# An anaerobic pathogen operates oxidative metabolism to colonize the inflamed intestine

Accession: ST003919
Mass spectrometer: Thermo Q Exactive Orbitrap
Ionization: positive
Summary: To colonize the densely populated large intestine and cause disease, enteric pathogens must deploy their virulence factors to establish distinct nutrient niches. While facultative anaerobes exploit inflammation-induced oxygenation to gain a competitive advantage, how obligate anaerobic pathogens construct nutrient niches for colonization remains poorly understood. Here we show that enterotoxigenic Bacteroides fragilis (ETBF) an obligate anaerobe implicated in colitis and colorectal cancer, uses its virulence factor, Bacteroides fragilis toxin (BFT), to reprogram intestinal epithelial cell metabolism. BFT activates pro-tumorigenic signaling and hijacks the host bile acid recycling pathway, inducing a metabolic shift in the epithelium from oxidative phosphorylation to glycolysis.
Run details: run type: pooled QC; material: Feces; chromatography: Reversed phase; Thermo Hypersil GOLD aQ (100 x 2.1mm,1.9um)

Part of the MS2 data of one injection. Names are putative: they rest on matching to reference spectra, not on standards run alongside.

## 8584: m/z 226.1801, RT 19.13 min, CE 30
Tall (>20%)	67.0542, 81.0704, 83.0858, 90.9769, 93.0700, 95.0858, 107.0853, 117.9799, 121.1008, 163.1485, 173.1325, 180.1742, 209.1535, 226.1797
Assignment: Ion formula C13H24NO2+; adduct and structure open. (p = 1.00).
Annotated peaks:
- m/z 226.1797 C13H24NO2+ precursor
- m/z 209.1535 C13H21O2+ loss of NH3
- m/z 180.1742 C12H22N+ loss of CH2O2
- m/z 173.1325 C13H17+ loss of 2 H2O + NH3
- m/z 163.1485 C12H19+ loss of CH5NO2
- m/z 121.1008 C9H13+
- m/z 107.0853 C8H11+
- m/z 95.0858 C7H11+
- m/z 93.0700 C7H9+
- m/z 83.0858 C6H11+
- m/z 81.0704 C6H9+
- m/z 67.0542 C5H7+

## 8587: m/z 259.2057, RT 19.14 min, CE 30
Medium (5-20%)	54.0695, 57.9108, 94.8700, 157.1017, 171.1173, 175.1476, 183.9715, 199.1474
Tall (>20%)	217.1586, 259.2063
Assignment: Ion formula C18H27O+; adduct and structure open. (p = 0.99).
Annotated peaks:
- m/z 259.2063 C18H27O+ precursor
- m/z 217.1586 C15H21O+ loss of C3H6
- m/z 199.1474 C15H19+ loss of C3H8O
- m/z 175.1476 C13H19+ loss of C5H8O
- m/z 171.1173 C13H15+ loss of C5H12O
- m/z 157.1017 C12H13+

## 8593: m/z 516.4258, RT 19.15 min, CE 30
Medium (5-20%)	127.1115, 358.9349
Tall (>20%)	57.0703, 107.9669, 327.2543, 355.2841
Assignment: Ion formula C29H58NO6+; adduct and structure open. (p = 1.00).
Annotated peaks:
- m/z 355.2841 C21H39O4+
- m/z 327.2543 C19H35O4+
- m/z 127.1115 C8H15O+
- m/z 57.0703 C4H9+

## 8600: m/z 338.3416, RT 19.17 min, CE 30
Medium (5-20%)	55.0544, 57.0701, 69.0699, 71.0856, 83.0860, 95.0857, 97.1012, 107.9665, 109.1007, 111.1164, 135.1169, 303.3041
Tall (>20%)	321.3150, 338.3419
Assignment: [M+H]+ of C22H43NO. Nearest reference: FA 22:1 amide; the fit is partial.
Annotated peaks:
- m/z 338.3419 C22H44NO+ precursor
- m/z 321.3150 C22H41O+ loss of NH3
- m/z 303.3041 C22H39+ loss of H2O + NH3
- m/z 135.1169 C10H15+
- m/z 111.1164 C8H15+
- m/z 109.1007 C8H13+
- m/z 97.1012 C7H13+
- m/z 95.0857 C7H11+
- m/z 83.0860 C6H11+
- m/z 71.0856 C5H11+
- m/z 69.0699 C5H9+
- m/z 57.0701 C4H9+
- m/z 55.0544 C4H7+

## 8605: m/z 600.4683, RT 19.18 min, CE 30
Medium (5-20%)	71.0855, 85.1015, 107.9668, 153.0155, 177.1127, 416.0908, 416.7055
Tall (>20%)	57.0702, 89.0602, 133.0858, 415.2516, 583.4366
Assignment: Level 3: C30H62O10 | [M+NH4]+ | Polidocanol or isomer | C(COCCO)OCCOCCOCCOCCOCCOCCOCCOCCCCCCCCCCCC Chain, branch and double-bond positions are not determined. Compound class: Organic oxygen compounds / Organooxygen compounds.
Annotated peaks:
- m/z 177.1127 C8H17O4+
- m/z 133.0858 C6H13O3+
- m/z 89.0602 C4H9O2+
- m/z 85.1015 C6H13+
- m/z 71.0855 C5H11+
- m/z 57.0702 C4H9+

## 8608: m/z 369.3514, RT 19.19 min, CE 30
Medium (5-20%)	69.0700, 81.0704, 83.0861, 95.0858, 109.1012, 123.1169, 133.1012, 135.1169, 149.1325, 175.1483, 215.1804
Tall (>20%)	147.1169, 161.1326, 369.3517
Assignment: Ion formula C27H45+; adduct and structure open. Class: Steroids and steroid derivatives. (p = 1.00).
Annotated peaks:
- m/z 369.3517 C27H45+ precursor
- m/z 215.1804 C16H23+
- m/z 175.1483 C13H19+
- m/z 161.1326 C12H17+
- m/z 149.1325 C11H17+
- m/z 147.1169 C11H15+
- m/z 135.1169 C10H15+
- m/z 133.1012 C10H13+
- m/z 123.1169 C9H15+
- m/z 109.1012 C8H13+
- m/z 95.0858 C7H11+
- m/z 83.0861 C6H11+
- m/z 81.0704 C6H9+
- m/z 69.0700 C5H9+

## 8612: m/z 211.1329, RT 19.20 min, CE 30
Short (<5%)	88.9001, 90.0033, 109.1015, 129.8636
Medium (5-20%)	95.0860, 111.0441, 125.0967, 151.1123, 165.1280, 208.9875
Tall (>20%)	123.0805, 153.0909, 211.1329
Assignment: Ion formula C12H19O3+; adduct and structure open. (p = 1.00).
Annotated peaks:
- m/z 211.1329 C12H19O3+ precursor
- m/z 165.1280 C11H17O+ loss of CH2O2
- m/z 153.0909 C9H13O2+ loss of C3H6O
- m/z 151.1123 C10H15O+ loss of C2H4O2
- m/z 125.0967 C8H13O+ loss of C4H6O2
- m/z 123.0805 C8H11O+ loss of C4H8O2
- m/z 111.0441 C6H7O2+
- m/z 109.1015 C8H13+
- m/z 95.0860 C7H11+

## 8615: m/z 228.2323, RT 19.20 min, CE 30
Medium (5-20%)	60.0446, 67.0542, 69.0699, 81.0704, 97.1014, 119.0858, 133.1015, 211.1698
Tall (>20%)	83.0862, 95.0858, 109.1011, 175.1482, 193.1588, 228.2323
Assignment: Ion C14H30NO+, likely [M+H]+ of C14H29NO; structure open. (p = 0.96).
Structure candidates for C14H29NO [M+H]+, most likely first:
- 2-aminotetradec-3-en-1-ol, CCCCCCCCCCC=CC(N)CO 0.27
- not listed 0.73
Annotated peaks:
- m/z 228.2323 C14H30NO+ precursor
- m/z 109.1011 C8H13+
- m/z 97.1014 C7H13+
- m/z 95.0858 C7H11+
- m/z 83.0862 C6H11+
- m/z 81.0704 C6H9+
- m/z 69.0699 C5H9+
- m/z 67.0542 C5H7+
- m/z 60.0446 C2H6NO+

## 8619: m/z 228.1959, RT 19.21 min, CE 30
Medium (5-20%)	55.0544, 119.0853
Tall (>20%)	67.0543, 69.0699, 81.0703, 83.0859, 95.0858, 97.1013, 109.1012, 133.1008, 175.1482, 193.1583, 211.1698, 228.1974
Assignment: Ion formula C13H26NO2+; adduct and structure open. Class: Fatty Acyls. (p = 1.00).
Annotated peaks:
- m/z 228.1974 C13H26NO2+ precursor
- m/z 211.1698 C13H23O2+ loss of NH3
- m/z 193.1583 C13H21O+ loss of H2O + NH3
- m/z 175.1482 C13H19+ loss of 2 H2O + NH3
- m/z 133.1008 C10H13+ loss of C3H13NO2
- m/z 119.0853 C9H11+
- m/z 109.1012 C8H13+
- m/z 97.1013 C7H13+
- m/z 95.0858 C7H11+
- m/z 83.0859 C6H11+
- m/z 81.0703 C6H9+
- m/z 69.0699 C5H9+
- m/z 67.0543 C5H7+
- m/z 55.0544 C4H7+

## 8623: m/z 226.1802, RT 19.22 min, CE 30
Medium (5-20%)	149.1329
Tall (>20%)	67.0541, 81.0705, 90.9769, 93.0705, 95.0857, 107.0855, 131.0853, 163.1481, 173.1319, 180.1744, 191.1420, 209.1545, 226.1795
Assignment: Ion formula C13H24NO2+; adduct and structure open. (p = 0.98).
Annotated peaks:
- m/z 226.1795 C13H24NO2+ precursor
- m/z 209.1545 C13H21O2+ loss of NH3
- m/z 180.1744 C12H22N+ loss of CH2O2
- m/z 173.1319 C13H17+ loss of 2 H2O + NH3
- m/z 163.1481 C12H19+ loss of CH5NO2
- m/z 149.1329 C11H17+ loss of C2H7NO2
- m/z 131.0853 C10H11+ loss of C3H13NO2
- m/z 107.0855 C8H11+
- m/z 95.0857 C7H11+
- m/z 93.0705 C7H9+
- m/z 81.0705 C6H9+
- m/z 67.0541 C5H7+

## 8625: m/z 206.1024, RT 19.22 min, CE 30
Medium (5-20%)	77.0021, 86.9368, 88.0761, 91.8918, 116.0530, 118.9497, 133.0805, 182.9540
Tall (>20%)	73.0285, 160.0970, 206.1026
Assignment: Ion C8H16NO5+, likely [M+H]+ of C8H15NO5; structure open. Class: Carboxylic acids and derivatives. (p = 0.87).
Structure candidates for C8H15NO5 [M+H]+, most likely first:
- O=COCCN(CCO)CCOC=O (in silico) 0.12
- not listed 0.88
Annotated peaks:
- m/z 206.1026 C8H16NO5+ precursor
- m/z 160.0970 C7H14NO3+ loss of CH2O2
- m/z 88.0761 C4H10NO+
- m/z 73.0285 C3H5O2+

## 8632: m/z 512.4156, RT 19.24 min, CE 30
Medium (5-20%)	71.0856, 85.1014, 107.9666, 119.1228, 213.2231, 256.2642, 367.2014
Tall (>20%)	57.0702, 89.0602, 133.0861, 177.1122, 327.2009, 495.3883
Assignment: Ion C26H58NO8+, likely [M+NH4]+ of C26H54O8; structure open. Class: Organooxygen compounds. (p = 0.90).
Structure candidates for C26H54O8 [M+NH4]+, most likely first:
- Dodecylheptaglycol, CCCCCCCCCCCCOCCOCCOCCOCCOCCOCCOCCO 0.30
- CCCCCCCCCCC(C)OCCOCCOCCOCCOCCOCCOCCO (in silico) 0.05
- not listed 0.65
Annotated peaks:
- m/z 495.3883 C26H55O8+ loss of NH3
- m/z 327.2009 C14H31O8+
- m/z 256.2642 C16H34NO+
- m/z 177.1122 C8H17O4+
- m/z 133.0861 C6H13O3+
- m/z 89.0602 C4H9O2+
- m/z 85.1014 C6H13+
- m/z 71.0856 C5H11+
- m/z 57.0702 C4H9+

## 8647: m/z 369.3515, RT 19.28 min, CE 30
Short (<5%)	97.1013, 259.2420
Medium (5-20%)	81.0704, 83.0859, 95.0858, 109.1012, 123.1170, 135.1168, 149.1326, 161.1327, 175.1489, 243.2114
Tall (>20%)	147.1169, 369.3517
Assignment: Ion formula C27H45+; adduct and structure open. (p = 1.00).
Annotated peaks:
- m/z 369.3517 C27H45+ precursor
- m/z 259.2420 C19H31+
- m/z 243.2114 C18H27+
- m/z 175.1489 C13H19+
- m/z 161.1327 C12H17+
- m/z 149.1326 C11H17+
- m/z 147.1169 C11H15+
- m/z 135.1168 C10H15+
- m/z 123.1170 C9H15+
- m/z 109.1012 C8H13+
- m/z 97.1013 C7H13+
- m/z 95.0858 C7H11+
- m/z 83.0859 C6H11+
- m/z 81.0704 C6H9+

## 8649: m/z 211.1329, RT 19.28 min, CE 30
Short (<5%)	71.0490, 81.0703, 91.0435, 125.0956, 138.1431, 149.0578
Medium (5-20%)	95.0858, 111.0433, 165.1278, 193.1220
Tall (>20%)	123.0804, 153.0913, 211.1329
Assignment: Ion formula C12H19O3+; adduct and structure open. (p = 1.00).
Annotated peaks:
- m/z 211.1329 C12H19O3+ precursor
- m/z 193.1220 C12H17O2+ loss of H2O
- m/z 165.1278 C11H17O+ loss of CH2O2
- m/z 153.0913 C9H13O2+ loss of C3H6O
- m/z 125.0956 C8H13O+ loss of C4H6O2
- m/z 123.0804 C8H11O+ loss of C4H8O2
- m/z 111.0433 C6H7O2+
- m/z 95.0858 C7H11+
- m/z 81.0703 C6H9+
- m/z 71.0490 C4H7O+

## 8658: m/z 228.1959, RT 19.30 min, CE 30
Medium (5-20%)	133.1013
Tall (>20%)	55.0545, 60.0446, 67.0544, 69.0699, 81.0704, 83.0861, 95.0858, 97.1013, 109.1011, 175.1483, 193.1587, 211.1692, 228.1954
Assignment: Ion formula C13H26NO2+; adduct and structure open. (p = 1.00).
Annotated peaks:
- m/z 228.1954 C13H26NO2+ precursor
- m/z 211.1692 C13H23O2+ loss of NH3
- m/z 193.1587 C13H21O+ loss of H2O + NH3
- m/z 175.1483 C13H19+ loss of 2 H2O + NH3
- m/z 133.1013 C10H13+ loss of C3H13NO2
- m/z 109.1011 C8H13+
- m/z 97.1013 C7H13+
- m/z 95.0858 C7H11+
- m/z 83.0861 C6H11+
- m/z 81.0704 C6H9+
- m/z 69.0699 C5H9+
- m/z 67.0544 C5H7+
- m/z 60.0446 C2H6NO+
- m/z 55.0545 C4H7+

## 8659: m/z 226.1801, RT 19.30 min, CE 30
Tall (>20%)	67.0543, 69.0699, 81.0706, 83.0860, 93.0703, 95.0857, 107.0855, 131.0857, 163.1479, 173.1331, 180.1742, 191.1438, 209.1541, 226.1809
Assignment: Ion formula C13H24NO2+; adduct and structure open. (p = 0.98).
Annotated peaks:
- m/z 226.1809 C13H24NO2+ precursor
- m/z 209.1541 C13H21O2+ loss of NH3
- m/z 191.1438 C13H19O+ loss of H2O + NH3
- m/z 180.1742 C12H22N+ loss of CH2O2
- m/z 173.1331 C13H17+ loss of 2 H2O + NH3
- m/z 163.1479 C12H19+ loss of CH5NO2
- m/z 131.0857 C10H11+ loss of C3H13NO2
- m/z 107.0855 C8H11+
- m/z 95.0857 C7H11+
- m/z 93.0703 C7H9+
- m/z 83.0860 C6H11+
- m/z 81.0706 C6H9+
- m/z 69.0699 C5H9+
- m/z 67.0543 C5H7+

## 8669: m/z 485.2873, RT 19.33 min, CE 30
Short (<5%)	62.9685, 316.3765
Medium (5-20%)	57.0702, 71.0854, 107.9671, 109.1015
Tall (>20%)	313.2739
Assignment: Lipid LPG 16:0 (C22H45O9P, [M+H]+); chains and positions are not fixed. (p = 0.91).
Annotated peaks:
- m/z 313.2739 C19H37O3+
- m/z 109.1015 C8H13+
- m/z 71.0854 C5H11+
- m/z 57.0702 C4H9+

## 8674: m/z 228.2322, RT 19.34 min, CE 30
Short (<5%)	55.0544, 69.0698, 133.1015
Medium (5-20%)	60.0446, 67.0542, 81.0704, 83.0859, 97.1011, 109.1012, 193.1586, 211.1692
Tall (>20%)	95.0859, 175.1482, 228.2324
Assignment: Ion C14H30NO+, likely [M+H]+ of C14H29NO; structure open. (p = 0.94).
Structure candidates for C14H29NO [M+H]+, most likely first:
- 2-aminotetradec-3-en-1-ol, CCCCCCCCCCC=CC(N)CO 0.27
- not listed 0.73
Annotated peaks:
- m/z 228.2324 C14H30NO+ precursor
- m/z 109.1012 C8H13+
- m/z 97.1011 C7H13+
- m/z 95.0859 C7H11+
- m/z 83.0859 C6H11+
- m/z 81.0704 C6H9+
- m/z 69.0698 C5H9+
- m/z 67.0542 C5H7+
- m/z 60.0446 C2H6NO+
- m/z 55.0544 C4H7+

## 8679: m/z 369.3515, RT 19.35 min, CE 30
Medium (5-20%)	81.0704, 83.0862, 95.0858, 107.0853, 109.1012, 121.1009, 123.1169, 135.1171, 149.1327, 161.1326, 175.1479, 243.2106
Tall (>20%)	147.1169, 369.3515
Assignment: Ion formula C27H45+; adduct and structure open. Class: Steroids and steroid derivatives. (p = 1.00).
Annotated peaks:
- m/z 369.3515 C27H45+ precursor
- m/z 243.2106 C18H27+
- m/z 175.1479 C13H19+
- m/z 161.1326 C12H17+
- m/z 149.1327 C11H17+
- m/z 147.1169 C11H15+
- m/z 135.1171 C10H15+
- m/z 123.1169 C9H15+
- m/z 121.1009 C9H13+
- m/z 109.1012 C8H13+
- m/z 107.0853 C8H11+
- m/z 95.0858 C7H11+
- m/z 83.0862 C6H11+
- m/z 81.0704 C6H9+

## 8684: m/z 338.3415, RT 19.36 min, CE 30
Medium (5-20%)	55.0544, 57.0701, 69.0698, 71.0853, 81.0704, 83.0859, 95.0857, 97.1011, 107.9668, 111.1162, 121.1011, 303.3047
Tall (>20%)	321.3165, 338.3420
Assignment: C22H43NO, [M+H]+: FA 22:1 amide or an isomer (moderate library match). Double-bond position and branching are not determined.
Annotated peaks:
- m/z 338.3420 C22H44NO+ precursor
- m/z 321.3165 C22H41O+ loss of NH3
- m/z 303.3047 C22H39+ loss of H2O + NH3
- m/z 121.1011 C9H13+
- m/z 111.1162 C8H15+
- m/z 97.1011 C7H13+
- m/z 95.0857 C7H11+
- m/z 83.0859 C6H11+
- m/z 81.0704 C6H9+
- m/z 71.0853 C5H11+
- m/z 69.0698 C5H9+
- m/z 57.0701 C4H9+
- m/z 55.0544 C4H7+

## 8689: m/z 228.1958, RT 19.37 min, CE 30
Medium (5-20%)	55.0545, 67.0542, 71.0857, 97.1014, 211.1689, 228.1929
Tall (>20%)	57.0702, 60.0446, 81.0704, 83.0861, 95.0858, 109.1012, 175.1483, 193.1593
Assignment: Ion formula C13H26NO2+; adduct and structure open. (p = 1.00).
Annotated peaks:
- m/z 211.1689 C13H23O2+ loss of NH3
- m/z 193.1593 C13H21O+ loss of H2O + NH3
- m/z 175.1483 C13H19+ loss of 2 H2O + NH3
- m/z 109.1012 C8H13+
- m/z 97.1014 C7H13+
- m/z 95.0858 C7H11+
- m/z 83.0861 C6H11+
- m/z 81.0704 C6H9+
- m/z 71.0857 C5H11+
- m/z 67.0542 C5H7+
- m/z 60.0446 C2H6NO+
- m/z 57.0702 C4H9+
- m/z 55.0545 C4H7+

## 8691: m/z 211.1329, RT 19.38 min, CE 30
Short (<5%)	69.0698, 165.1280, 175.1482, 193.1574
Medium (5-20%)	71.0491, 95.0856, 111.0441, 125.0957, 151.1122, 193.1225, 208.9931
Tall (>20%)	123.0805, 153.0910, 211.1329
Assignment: Ion formula C12H19O3+; adduct and structure open. (p = 1.00).
Annotated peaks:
- m/z 211.1329 C12H19O3+ precursor
- m/z 193.1225 C12H17O2+ loss of H2O
- m/z 165.1280 C11H17O+ loss of CH2O2
- m/z 153.0910 C9H13O2+ loss of C3H6O
- m/z 151.1122 C10H15O+ loss of C2H4O2
- m/z 125.0957 C8H13O+ loss of C4H6O2
- m/z 123.0805 C8H11O+ loss of C4H8O2
- m/z 111.0441 C6H7O2+
- m/z 95.0856 C7H11+
- m/z 71.0491 C4H7O+
- m/z 69.0698 C5H9+

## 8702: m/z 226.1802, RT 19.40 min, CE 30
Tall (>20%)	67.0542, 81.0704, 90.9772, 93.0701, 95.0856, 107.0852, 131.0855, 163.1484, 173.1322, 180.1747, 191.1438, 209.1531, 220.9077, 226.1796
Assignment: Ion formula C13H24NO2+; adduct and structure open. (p = 0.98).
Annotated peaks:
- m/z 226.1796 C13H24NO2+ precursor
- m/z 209.1531 C13H21O2+ loss of NH3
- m/z 191.1438 C13H19O+ loss of H2O + NH3
- m/z 180.1747 C12H22N+ loss of CH2O2
- m/z 173.1322 C13H17+ loss of 2 H2O + NH3
- m/z 163.1484 C12H19+ loss of CH5NO2
- m/z 131.0855 C10H11+ loss of C3H13NO2
- m/z 107.0852 C8H11+
- m/z 95.0856 C7H11+
- m/z 93.0701 C7H9+
- m/z 81.0704 C6H9+
- m/z 67.0542 C5H7+

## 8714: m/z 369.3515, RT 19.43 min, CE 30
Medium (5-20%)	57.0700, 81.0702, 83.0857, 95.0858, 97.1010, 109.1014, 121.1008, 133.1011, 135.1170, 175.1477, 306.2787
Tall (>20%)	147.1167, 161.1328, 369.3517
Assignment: Ion formula C27H45+; adduct and structure open. Class: Steroids and steroid derivatives. (p = 1.00).
Annotated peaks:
- m/z 369.3517 C27H45+ precursor
- m/z 175.1477 C13H19+
- m/z 161.1328 C12H17+
- m/z 147.1167 C11H15+
- m/z 135.1170 C10H15+
- m/z 133.1011 C10H13+
- m/z 121.1008 C9H13+
- m/z 109.1014 C8H13+
- m/z 97.1010 C7H13+
- m/z 95.0858 C7H11+
- m/z 83.0857 C6H11+
- m/z 81.0702 C6H9+
- m/z 57.0700 C4H9+

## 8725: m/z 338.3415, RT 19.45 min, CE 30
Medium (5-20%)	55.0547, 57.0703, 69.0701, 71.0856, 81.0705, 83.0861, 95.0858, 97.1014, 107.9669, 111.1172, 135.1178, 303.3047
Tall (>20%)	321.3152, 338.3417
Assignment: Lipid FA 22:1 amide (C22H43NO, [M+H]+); chains and positions are not fixed. (p = 0.95).
Annotated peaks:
- m/z 338.3417 C22H44NO+ precursor
- m/z 321.3152 C22H41O+ loss of NH3
- m/z 303.3047 C22H39+ loss of H2O + NH3
- m/z 135.1178 C10H15+
- m/z 111.1172 C8H15+
- m/z 97.1014 C7H13+
- m/z 95.0858 C7H11+
- m/z 83.0861 C6H11+
- m/z 81.0705 C6H9+
- m/z 71.0856 C5H11+
- m/z 69.0701 C5H9+
- m/z 57.0703 C4H9+
- m/z 55.0547 C4H7+

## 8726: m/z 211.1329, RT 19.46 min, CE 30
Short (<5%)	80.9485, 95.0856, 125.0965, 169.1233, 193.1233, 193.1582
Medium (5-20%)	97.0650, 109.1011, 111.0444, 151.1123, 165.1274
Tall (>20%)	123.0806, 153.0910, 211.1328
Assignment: Ion formula C12H19O3+; adduct and structure open. (p = 1.00).
Annotated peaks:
- m/z 211.1328 C12H19O3+ precursor
- m/z 193.1233 C12H17O2+ loss of H2O
- m/z 169.1233 C10H17O2+ loss of C2H2O
- m/z 165.1274 C11H17O+ loss of CH2O2
- m/z 153.0910 C9H13O2+ loss of C3H6O
- m/z 151.1123 C10H15O+ loss of C2H4O2
- m/z 125.0965 C8H13O+ loss of C4H6O2
- m/z 123.0806 C8H11O+ loss of C4H8O2
- m/z 111.0444 C6H7O2+
- m/z 109.1011 C8H13+
- m/z 97.0650 C6H9O+
- m/z 95.0856 C7H11+

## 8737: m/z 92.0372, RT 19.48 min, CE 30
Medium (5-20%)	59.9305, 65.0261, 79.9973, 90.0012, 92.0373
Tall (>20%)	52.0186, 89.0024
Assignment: Unassigned.

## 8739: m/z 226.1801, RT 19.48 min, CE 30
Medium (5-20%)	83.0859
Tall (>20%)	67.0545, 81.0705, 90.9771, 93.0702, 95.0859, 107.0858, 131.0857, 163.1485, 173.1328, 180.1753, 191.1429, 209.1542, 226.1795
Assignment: Ion formula C13H24NO2+; adduct and structure open. (p = 0.98).
Annotated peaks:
- m/z 226.1795 C13H24NO2+ precursor
- m/z 209.1542 C13H21O2+ loss of NH3
- m/z 191.1429 C13H19O+ loss of H2O + NH3
- m/z 180.1753 C12H22N+ loss of CH2O2
- m/z 173.1328 C13H17+ loss of 2 H2O + NH3
- m/z 163.1485 C12H19+ loss of CH5NO2
- m/z 131.0857 C10H11+ loss of C3H13NO2
- m/z 107.0858 C8H11+
- m/z 95.0859 C7H11+
- m/z 93.0702 C7H9+
- m/z 83.0859 C6H11+
- m/z 81.0705 C6H9+
- m/z 67.0545 C5H7+

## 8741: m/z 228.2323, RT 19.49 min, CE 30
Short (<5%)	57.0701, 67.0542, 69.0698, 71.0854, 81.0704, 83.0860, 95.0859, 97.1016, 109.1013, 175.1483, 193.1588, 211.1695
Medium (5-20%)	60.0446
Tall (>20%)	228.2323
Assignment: Ion formula C14H30NO+; adduct and structure open. (p = 0.99).
Structure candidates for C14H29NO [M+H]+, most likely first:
- N-dodecylacetamide, CCCCCCCCCCCCNC(C)=O 0.13
- not listed 0.87
Annotated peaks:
- m/z 228.2323 C14H30NO+ precursor
- m/z 109.1013 C8H13+
- m/z 97.1016 C7H13+
- m/z 95.0859 C7H11+
- m/z 83.0860 C6H11+
- m/z 81.0704 C6H9+
- m/z 71.0854 C5H11+
- m/z 69.0698 C5H9+
- m/z 67.0542 C5H7+
- m/z 60.0446 C2H6NO+
- m/z 57.0701 C4H9+

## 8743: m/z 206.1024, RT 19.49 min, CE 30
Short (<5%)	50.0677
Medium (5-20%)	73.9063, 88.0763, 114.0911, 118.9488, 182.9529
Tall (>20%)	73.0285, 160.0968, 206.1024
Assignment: Ion C8H16NO5+, likely [M+H]+ of C8H15NO5; structure open. Class: Carboxylic acids and derivatives. (p = 0.88).
Structure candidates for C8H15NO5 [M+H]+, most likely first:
- O=COCCN(CCO)CCOC=O (in silico) 0.12
- not listed 0.88
Annotated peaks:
- m/z 206.1024 C8H16NO5+ precursor
- m/z 160.0968 C7H14NO3+ loss of CH2O2
- m/z 114.0911 C6H12NO+ loss of C2H4O4
- m/z 88.0763 C4H10NO+
- m/z 73.0285 C3H5O2+
